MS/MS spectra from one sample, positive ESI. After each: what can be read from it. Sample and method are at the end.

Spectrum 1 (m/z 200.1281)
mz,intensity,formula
82.065,11,C5H8N+
113.964,1,
128.071,100,C6H10NO2+ (loss of C4H8O)
128.950,1,
131.019,2,
131.055,2,
149.066,2,
154.035,4,
154.122,4,C9H16NO+ (loss of CH2O2)
156.050,1,
159.050,10,
177.024,4,
177.061,9,
182.030,4,
200.128,12,C10H18NO3+ (precursor)
ID: Likely formula C10H17NO3 ([M+H]+, ion C10H18NO3+). Likely class: Carboxylic acids and derivatives. Eluted at 0.4 min.
Candidates for C10H17NO3 [M+H]+, with the chance of each: CCC(=O)CC1CCCC(C(=O)O)N1 (in silico): 0.17; other: 0.83

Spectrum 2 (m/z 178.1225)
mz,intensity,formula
79.055,1,
91.054,8,C7H7+ (loss of C4H9NO)
103.054,1,
105.070,100,C8H9+ (loss of C3H7NO)
119.049,27,C8H7O+ (loss of C3H9N)
122.096,51,C8H12N+ (loss of C3H4O)
178.123,66,C11H16NO+ (precursor)
ID: Composition C11H16NO+; not identified further. Likely class: Benzene and substituted derivatives. Eluted at 3.1 min.

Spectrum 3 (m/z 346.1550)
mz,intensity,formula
187.144,3,
234.092,3,
246.092,5,C17H12NO+
274.086,100,C18H12NO2+ (loss of C3H8N2)
289.097,13,C18H13N2O2+ (loss of C3H7N)
301.097,2,
317.128,2,
329.129,9,C21H17N2O2+ (loss of NH3)
346.155,55,C21H20N3O2+ (precursor)
ID: Likely formula C21H19N3O2 ([M+H]+, ion C21H20N3O2+). Eluted at 2.4 min.

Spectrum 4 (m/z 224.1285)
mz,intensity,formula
84.008,1,
91.054,2,
93.070,3,
113.964,11,
119.049,6,C8H7O+
121.065,100,C8H9O+
131.974,2,
137.964,2,
138.091,16,C8H12NO+ (loss of C4H6O2)
141.959,10,
155.974,6,
156.983,3,
159.946,2,
159.969,7,
164.071,35,C9H10NO2+ (loss of C3H8O)
177.957,4,
200.972,5,
206.117,13,C12H16NO2+ (loss of H2O)
224.128,28,C12H18NO3+ (precursor)
ID: Composition C12H18NO3+; not identified further. Eluted at 2.1 min.

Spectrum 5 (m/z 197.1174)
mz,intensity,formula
81.070,2,C6H9+
83.049,4,C5H7O+
91.054,4,C7H7+
93.070,11,C7H9+
95.049,3,C6H7O+
97.065,2,
105.070,5,C8H9+ (loss of C3H8O3)
107.086,39,C8H11+ (loss of C3H6O3)
109.065,3,C7H9O+ (loss of C4H8O2)
109.101,4,C8H13+ (loss of C3H4O3)
111.080,2,
113.060,8,C6H9O2+ (loss of C5H8O)
113.964,2,
119.085,4,C9H11+ (loss of C2H6O3)
121.065,5,C8H9O+ (loss of C3H8O2)
123.044,3,C7H7O2+ (loss of C4H10O)
123.116,2,C9H15+ (loss of C2H2O3)
133.101,35,C10H13+ (loss of CH2O2 + H2O)
135.081,2,C9H11O+ (loss of C2H6O2)
135.117,50,C10H15+ (loss of CH2O3)
137.060,2,C8H9O2+ (loss of C3H8O)
137.096,7,C9H13O+ (loss of C2H4O2)
138.066,2,
141.055,2,
151.112,6,C10H15O+ (loss of CH2O2)
161.096,31,C11H13O+ (loss of 2 H2O)
179.107,97,C11H15O2+ (loss of H2O)
197.117,100,C11H17O3+ (precursor)
ID: C11H16O3, seen as [M+H]+. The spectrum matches Loliolide, CC1(C)CC(O)CC2(C)OC(=O)C=C12 (MSI level 2). (Organoheterocyclic compounds > Benzofurans). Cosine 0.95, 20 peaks. Eluted at 2.7 min.

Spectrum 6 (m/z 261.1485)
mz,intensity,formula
79.054,26,C6H7+
81.070,28,C6H9+
91.054,33,C7H7+
93.070,23,C7H9+
105.070,56,C8H9+
109.065,44,
113.060,23,
117.070,26,C9H9+
119.085,43,C9H11+
129.070,57,C10H9+
131.086,32,C10H11+
141.070,25,C11H9+
143.086,39,C11H11+
145.101,32,C11H13+
147.080,45,C10H11O+
155.085,21,C12H11+
159.081,29,C11H11O+
161.096,31,C11H13O+
169.101,32,C13H13+ (loss of C3H8O3)
173.097,21,C12H13O+ (loss of C4H8O2)
183.116,29,C14H15+ (loss of C2H6O3)
187.112,45,C13H15O+ (loss of C3H6O2)
189.091,66,
197.132,28,C15H17+ (loss of CH2O2 + H2O)
201.127,36,C14H17O+ (loss of C2H4O2)
215.143,22,C15H19O+ (loss of CH2O2)
243.138,50,C16H19O2+ (loss of H2O)
261.149,100,C16H21O3+ (precursor)
ID: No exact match. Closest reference: a known compound, CCCCC=CC=CC1=C(C=CCCCCC(=O)O)CCC1=O ([M+H]+ 317.2111), shifted by -56.0626 (-C4H8). That gives C16H20O3 ([M+H]+). The scaffold is a hypothesis. Eluted at 3.0 min.

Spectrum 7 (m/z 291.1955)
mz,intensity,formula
79.054,10,C6H7+
81.070,16,C6H9+
91.054,9,C7H7+
93.070,14,C7H9+
95.085,10,C7H11+
97.101,12,C7H13+
105.070,17,C8H9+
107.086,13,C8H11+
109.065,13,C7H9O+
117.070,10,C9H9+
119.086,19,C9H11+
121.064,8,C8H9O+
121.101,9,C9H13+
125.096,7,C8H13O+
129.070,7,C10H9+
131.085,22,C10H11+
133.101,9,C10H13+
135.080,21,C9H11O+
143.085,10,C11H11+
145.101,18,C11H13+
147.080,17,C10H11O+
157.101,7,C12H13+
161.096,9,C11H13O+
163.112,7,C11H15O+
217.160,10,C15H21O+ (loss of C3H6O2)
255.174,9,C18H23O+ (loss of 2 H2O)
273.185,46,C18H25O2+ (loss of H2O)
291.195,100,C18H27O3+ (precursor)
ID: Composition C18H27O3+; not identified further. Eluted at 2.9 min.

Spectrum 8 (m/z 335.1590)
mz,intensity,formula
138.091,1,
199.027,1,
212.107,2,
213.043,1,
214.123,2,
215.081,2,
229.098,2,
229.133,10,C14H17N2O+
240.102,1,
243.113,10,C14H15N2O2+ (loss of C3H8O3)
257.128,100,C15H17N2O2+ (loss of C2H6O3)
259.145,5,C15H19N2O2+ (loss of C2H4O3)
285.123,56,C16H17N2O3+ (loss of CH6O2)
303.134,50,C16H19N2O4+ (loss of CH4O)
ID: Likely formula C17H22N2O5 ([M+H]+, ion C17H23N2O5+). Eluted at 3.1 min.

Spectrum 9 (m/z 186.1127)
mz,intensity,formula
82.065,11,C5H8N+
84.960,3,
98.975,2,
114.055,8,C5H8NO2+ (loss of C4H8O)
116.986,2,
128.071,100,C6H10NO2+ (loss of C3H6O)
128.951,2,
134.996,1,
140.107,4,
145.034,1,
186.112,12,C9H16NO3+ (precursor)
ID: Likely formula C9H15NO3 ([M+H]+, ion C9H16NO3+). Likely class: Carboxylic acids and derivatives. Eluted at 0.4 min.

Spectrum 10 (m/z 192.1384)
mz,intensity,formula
91.054,3,C7H7+ (piece *c1cccc(C)c1)
100.024,1,
100.076,7,C5H10NO+ (piece *C(=O)N(CC)CC)
105.070,2,C8H9+ (loss of C4H9NO)
109.065,3,C7H9O+ (loss of C5H9N)
110.008,1,
119.049,100,C8H7O+ (piece *C(=O)c1cccc(C)c1)
128.019,7,
133.065,11,C9H9O+ (loss of C3H9N)
192.138,96,C12H18NO+ (precursor)
ID: [M+H]+ of DEET (C12H17NO); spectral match. CCN(CC)C(=O)c1cccc(C)c1. Compound class: Benzenoids / Benzene and substituted derivatives. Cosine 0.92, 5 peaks. Eluted at 2.8 min.

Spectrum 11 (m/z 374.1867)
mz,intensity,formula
84.044,2,
84.081,2,
86.055,1,
86.097,100,C5H12N+
130.050,2,
132.102,2,
215.140,3,
225.124,1,
234.091,3,
243.134,13,
245.187,10,
246.091,2,
274.086,21,C18H12NO2+
289.097,81,C18H13N2O2+ (loss of C5H11N)
291.113,5,C18H15N2O2+ (loss of C5H9N)
357.160,52,C23H21N2O2+ (loss of NH3)
374.186,88,C23H24N3O2+ (precursor)
ID: Precursor ion composition C23H24N3O2+; no structure assigned. Eluted at 2.6 min.

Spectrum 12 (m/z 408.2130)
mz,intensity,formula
86.097,100,C5H12N+
120.081,5,C8H10N+
136.076,1,
166.087,5,C9H12NO2+
243.134,12,C11H19N2O4+
279.171,11,C15H23N2O3+
408.213,2,C20H30N3O6+ (precursor)
ID: Likely formula C20H29N3O6 ([M+H]+, ion C20H30N3O6+). Likely class: Carboxylic acids and derivatives. Eluted at 2.7 min.
Candidates for C20H29N3O6 [M+H]+, with the chance of each: CC(C)CC(NC(=O)CCC(N)C(=O)O)C(=O)NC(Cc1ccccc1)C(=O)O (in silico): 0.20; CCC(C)C(NC(=O)CCC(N)C(=O)O)C(=O)NC(Cc1ccccc1)C(=O)O: 0.12; other: 0.68

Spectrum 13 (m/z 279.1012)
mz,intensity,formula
84.044,35,C4H6NO+
84.960,4,
88.112,2,
102.055,7,C4H8NO2+ (piece *CCC(N)C(=O)O)
104.053,64,C4H10NS+
106.920,2,
116.070,3,
121.065,3,
130.050,21,C5H8NO3+ (piece *C(=O)CCC(N)C(=O)O)
131.016,3,C5H7O2S+
133.032,60,C5H9O2S+ (piece *C(CCSC)C(=O)O)
136.074,2,
142.086,14,
149.022,2,
150.058,100,C5H12NO2S+ (piece *NC(CCSC)C(=O)O)
166.054,3,
168.066,9,C8H10NO3+
170.063,3,C8H12NOS+
175.028,5,
189.043,4,
191.059,3,
207.053,4,
215.033,2,
215.140,2,
216.069,9,C9H14NO3S+ (loss of CH5NO2)
237.909,3,
262.075,8,C10H16NO5S+ (loss of NH3)
279.099,17,C10H19N2O5S+ (precursor)
ID: [M+H]+ of gamma-Glutamylmethionine (C10H18N2O5S); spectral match. CSCCC(NC(=O)CCC(N)C(=O)O)C(=O)O. Class: Carboxylic acids and derivatives. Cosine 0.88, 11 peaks. Eluted at 0.5 min.

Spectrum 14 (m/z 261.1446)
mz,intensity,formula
84.044,37,C4H6NO+
86.060,3,C4H8NO+
86.096,100,C5H12N+
102.055,1,C4H8NO2+
130.050,15,C5H8NO3+
132.102,72,C6H14NO2+
142.050,5,C6H8NO3+
152.107,2,C9H14NO+
169.086,3,C9H13O3+ (loss of C2H8N2O2)
170.117,2,C9H16NO2+ (loss of C2H5NO3)
198.112,20,C10H16NO3+ (loss of CH5NO2)
243.133,2,C11H19N2O4+ (loss of H2O)
244.118,18,C11H18NO5+ (loss of NH3)
261.145,20,C11H21N2O5+ (precursor)
ID: [M+H]+, C11H20N2O5, CC(C)CC(NC(=O)CCC(N)C(=O)O)C(=O)O, gamma-Glutamylleucine [level 2] Regioisomers cannot be ruled out by MS2. (Organic acids and derivatives > Carboxylic acids and derivatives). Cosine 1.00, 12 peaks. Eluted at 1.2 min.

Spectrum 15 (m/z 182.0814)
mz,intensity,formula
82.014,1,
91.054,9,C7H7+ (loss of C2H5NO3)
95.049,4,C6H7O+ (loss of C3H5NO2)
100.024,5,
113.008,2,
116.966,1,
117.990,3,
118.035,1,
119.049,28,C8H7O+ (loss of CH5NO2)
121.065,4,C8H9O+ (loss of CH3NO2)
123.044,41,C7H7O2+ (loss of C2H5NO)
130.982,2,
131.019,15,
133.035,2,
136.001,2,
136.024,2,
136.076,100,C8H10NO+ (loss of CH2O2)
137.046,3,
144.997,1,
147.044,21,C9H7O2+ (loss of H2O + NH3)
149.029,4,
154.035,22,
156.050,2,
159.013,10,
165.055,41,C9H9O3+ (loss of NH3)
172.045,4,
177.024,11,
182.081,4,C9H12NO3+ (precursor)
ID: Level 3: C9H11NO3 | [M+H]+ | Tyrosine or isomer | NC(Cc1ccc(O)cc1)C(=O)O. Class: Organic acids and derivatives > Carboxylic acids and derivatives. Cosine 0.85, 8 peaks. Eluted at 0.4 min.

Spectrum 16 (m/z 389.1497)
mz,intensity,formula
82.065,1,C5H8N+
101.060,1,
107.049,1,
234.092,1,C16H12NO+
272.107,1,C19H14NO+
274.086,2,C18H12NO2+
289.097,22,C18H13N2O2+
290.081,7,C18H12NO3+ (loss of C5H9NO)
300.104,1,
315.150,3,C21H19N2O+ (loss of C2H2O3)
327.149,2,C22H19N2O+ (loss of CH2O3)
343.144,4,C22H19N2O2+ (loss of CH2O2)
371.139,10,C23H19N2O3+ (loss of H2O)
389.150,100,C23H21N2O4+ (precursor)
ID: Composition C23H21N2O4+; not identified further. Eluted at 3.1 min.

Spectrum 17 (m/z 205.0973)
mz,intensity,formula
105.935,1,
118.065,10,C8H8N+ (loss of C3H5NO2)
128.951,2,
130.065,1,C9H8N+ (loss of C2H5NO2)
132.081,4,C9H10N+ (loss of C2H3NO2)
142.065,1,C10H8N+ (loss of CH5NO2)
144.081,11,C10H10N+ (loss of CH3NO2)
146.060,80,C9H8NO+ (loss of C2H5NO)
146.961,1,
159.092,8,C10H11N2+ (loss of CH2O2)
163.940,4,
170.060,5,C11H8NO+ (loss of H2O + NH3)
176.989,1,
181.951,2,
188.070,100,C11H10NO2+ (loss of NH3)
195.000,3,
205.097,2,C11H13N2O2+ (precursor)
ID: Tryptophan, C11H12N2O2, [M+H]+, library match (level 2). SMILES NC(Cc1c[nH]c2ccccc12)C(=O)O Alternative with the same formula: O=C(O)CNCc1c[nH]c2ccccc12. Compound class: Organoheterocyclic compounds / Indoles and derivatives. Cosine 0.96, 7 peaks. Eluted at 1.1 min.

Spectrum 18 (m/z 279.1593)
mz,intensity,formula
79.055,18,C6H7+
81.070,38,C6H9+
91.054,26,C7H7+
93.070,21,C7H9+
95.049,19,C6H7O+
97.065,31,C6H9O+
105.070,19,C8H9+
107.049,18,C7H7O+
109.065,33,C7H9O+
113.060,100,C6H9O2+
117.070,24,C9H9+
119.086,23,C9H11+
123.080,24,C8H11O+
129.070,24,C10H9+
131.086,26,C10H11+
141.055,24,C7H9O3+
143.086,27,C11H11+
145.101,27,C11H13+
147.080,23,C10H11O+
161.096,18,C11H13O+
165.091,21,C10H13O2+
183.117,24,C14H15+ (loss of C2H8O4)
187.112,23,C13H15O+ (loss of C3H8O3)
189.091,24,C12H13O2+ (loss of C4H10O2)
215.144,18,C15H19O+ (loss of CH2O2 + H2O)
243.138,25,C16H19O2+ (loss of 2 H2O)
261.148,38,C16H21O3+ (loss of H2O)
279.158,39,C16H23O4+ (precursor)
ID: Composition C16H23O4+; not identified further. Eluted at 3.0 min.

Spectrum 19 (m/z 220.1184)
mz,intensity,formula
85.065,6,C5H9O+
90.055,100,C3H8NO2+
95.049,4,C6H7O+
98.024,9,C4H4NO2+
103.075,9,C5H11O2+ (piece *C(O)C(C)(C)CO)
112.076,2,
113.060,2,C6H9O2+
116.034,17,C4H6NO3+ (piece *C(=O)NCCC(=O)O)
124.076,19,C7H10NO+ (loss of C2H8O4)
130.123,6,
133.106,2,
142.086,10,C7H12NO2+ (loss of C2H6O3)
146.080,2,
156.102,2,C8H14NO2+ (loss of CH2O2 + H2O)
160.098,2,C7H14NO3+ (piece *CNC(=O)C(O)C(C)(C)CO)
166.086,3,C9H12NO2+ (loss of 3 H2O)
174.113,4,C8H16NO3+ (loss of CH2O2)
174.132,4,
184.097,28,C9H14NO3+ (loss of 2 H2O)
202.107,39,C9H16NO4+ (loss of H2O)
202.143,3,
220.118,39,C9H18NO5+ (precursor)
ID: Level 2: pantothenic acid | C9H17NO5 | [M+H]+ | CC(C)(CO)C(O)C(=O)NCCC(=O)O. Compound class: Organic oxygen compounds / Organooxygen compounds. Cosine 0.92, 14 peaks. Eluted at 0.6 min.

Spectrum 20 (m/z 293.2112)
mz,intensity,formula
79.054,24,C6H7+
81.070,95,C6H9+
91.054,15,C7H7+
93.070,18,C7H9+
95.086,16,C7H11+
105.070,17,C8H9+
107.085,19,C8H11+
109.065,100,C7H9O+
109.101,9,C8H13+
119.086,21,C9H11+
121.101,12,C9H13+
125.096,8,C8H13O+
131.086,13,C10H11+
133.101,26,C10H13+
147.117,38,C11H15+
149.096,12,C10H13O+
149.133,9,C11H17+
151.112,9,C10H15O+
157.101,10,C12H13+
159.117,15,C12H15+
163.112,10,C11H15O+
165.128,9,C11H17O+
175.111,15,C12H15O+
185.133,11,
193.122,13,C12H17O2+
219.175,8,C15H23O+ (loss of C3H6O2)
275.201,62,C18H27O2+ (loss of H2O)
293.211,57,C18H29O3+ (precursor)
ID: Composition C18H29O3+; not identified further. Likely class: Fatty Acyls. Eluted at 3.0 min.

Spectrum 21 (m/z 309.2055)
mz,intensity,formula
79.054,45,C6H7+
81.070,45,C6H9+
83.086,29,C6H11+
91.054,27,C7H7+
93.070,46,C7H9+
95.086,62,C7H11+
97.101,86,C7H13+
105.070,30,C8H9+
107.049,37,C7H7O+
107.086,87,C8H11+
109.065,29,C7H9O+
109.101,47,C8H13+
119.086,43,C9H11+
121.101,23,C9H13+
123.081,40,C8H11O+
125.096,100,C8H13O+
131.086,25,C10H11+
135.080,67,C9H11O+
137.096,68,C9H13O+
145.101,32,C11H13+
147.080,20,C10H11O+
165.092,21,
171.102,16,
189.112,58,
217.158,17,
235.170,20,C15H23O2+ (loss of C3H6O2)
273.185,91,C18H25O2+ (loss of 2 H2O)
291.195,87,C18H27O3+ (loss of H2O)
ID: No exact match. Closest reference: FA 18:2;O3 ([M+H-H2O]+ 311.2217), shifted by -2.0157 (-H2). Ion formula C18H29O4+. Treat the relationship as a lead only. Eluted at 3.0 min.

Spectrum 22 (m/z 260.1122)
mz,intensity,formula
84.081,17,C5H10N+
84.960,5,
86.096,11,C5H12N+
90.055,4,C3H8NO2+
121.065,28,C8H9O+
129.102,6,
130.050,7,C5H8NO3+
138.091,8,C8H12NO+
143.118,5,
147.076,10,
147.113,6,
155.094,5,
158.081,4,C7H12NO3+
160.097,7,C7H14NO3+
166.086,4,C9H12NO2+ (loss of C2H6O4)
168.066,3,C8H10NO3+ (loss of C3H8O3)
182.081,4,C9H12NO3+ (loss of C2H6O3)
183.089,7,C9H13NO3+•
186.076,9,C8H12NO4+ (loss of C3H6O2)
188.023,4,
196.096,3,C10H14NO3+ (loss of CH2O2 + H2O)
200.092,3,C9H14NO4+ (loss of C2H4O2)
201.099,7,
214.107,40,C10H16NO4+ (loss of CH2O2)
218.948,4,
236.959,3,
242.102,4,C11H16NO5+ (loss of H2O)
260.113,100,C11H18NO6+ (precursor)
ID: Likely formula C11H17NO6 ([M+H]+, ion C11H18NO6+). Likely class: Carboxylic acids and derivatives. Eluted at 0.4 min.
Candidates for C11H17NO6 [M+H]+, with the chance of each: COC1=C(NC(C)C(=O)O)CC(O)(CO)CC1=O: 0.21; COC1=C(N(C)CC(=O)O)CC(O)(CO)CC1=O (in silico): 0.03; other: 0.76

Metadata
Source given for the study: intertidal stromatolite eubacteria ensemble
Acquired on: Q Exactive
Preparation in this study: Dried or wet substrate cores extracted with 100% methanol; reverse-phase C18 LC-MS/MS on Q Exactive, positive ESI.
Run details: time: day 2; material: stromatolite substrate core; core depth: top; method: C18 reverse phase, positive ESI, Q Exactive; extract: methanol (100%); setting: Middle of pool
Project: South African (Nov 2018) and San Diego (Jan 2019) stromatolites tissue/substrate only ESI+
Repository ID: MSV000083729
